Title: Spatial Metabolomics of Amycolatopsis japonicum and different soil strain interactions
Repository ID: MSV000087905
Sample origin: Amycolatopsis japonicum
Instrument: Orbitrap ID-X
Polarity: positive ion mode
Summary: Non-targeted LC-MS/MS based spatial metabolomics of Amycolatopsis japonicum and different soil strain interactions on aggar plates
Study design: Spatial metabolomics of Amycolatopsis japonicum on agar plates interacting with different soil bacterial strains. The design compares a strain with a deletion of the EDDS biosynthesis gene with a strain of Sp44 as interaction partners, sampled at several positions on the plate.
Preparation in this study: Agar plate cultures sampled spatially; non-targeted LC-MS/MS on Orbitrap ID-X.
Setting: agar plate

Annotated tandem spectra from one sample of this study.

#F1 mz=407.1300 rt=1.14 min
84.080|5% C5H10N+
100.039|15% C4H6NO2+
114.055|6% C5H8NO2+
142.050|13% C6H8NO3+
160.060|58% C6H10NO4+
202.071|5% C8H12NO5+
203.103|6% C8H15N2O4+
215.066|7% C8H11N2O5+
216.051|10% C8H10NO6+
241.082|7% C10H13N2O5+
243.096|6% C10H15N2O5+
259.094|5%
285.072|16% C11H13N2O7+
287.088|18% C11H15N2O7+
293.098|23% C10H17N2O8+
303.083|17% C11H15N2O8+
331.077|100% C12H15N2O9+ (C3H8O2 lost)
389.117|7%
Assignment: C15H23N2O11+ fits the precursor and fragments; [M+H]+ of C15H22N2O11. Structure not assigned.

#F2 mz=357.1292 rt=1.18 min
70.065|3%
85.028|39% C4H5O2+
97.076|96% C5H9N2+
120.081|4% C8H10N+
121.084|4%
131.034|4%
167.082|4%
209.092|12% C10H13N2O3+
227.103|100% C10H15N2O4+
339.119|4%
357.129|74% precursor
Assignment: Ion C15H21N2O8+; neutral C15H20N2O8, RDBE 7; structure open.

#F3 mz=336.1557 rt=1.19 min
68.049|21% C4H6N+
70.065|14% C4H8N+
72.081|6% C4H10N+
83.060|9% C4H7N2+
84.044|8% C4H6NO+
86.060|20% C4H8NO+
88.039|12% C3H6NO2+
120.081|44% C8H10N+
127.050|13% C5H7N2O2+
129.066|17% C5H9N2O2+
130.049|23% C5H8NO3+
132.065|23% C5H10NO3+
134.096|33% C9H12N+
171.077|7% C7H11N2O3+
173.056|15% C6H9N2O4+
175.119|22%
205.097|14% C11H13N2O2+
217.082|100% C8H13N2O5+
Assignment: C16H22N3O5+; most likely C16H21N3O5 as [M+H]+. No structure assigned.
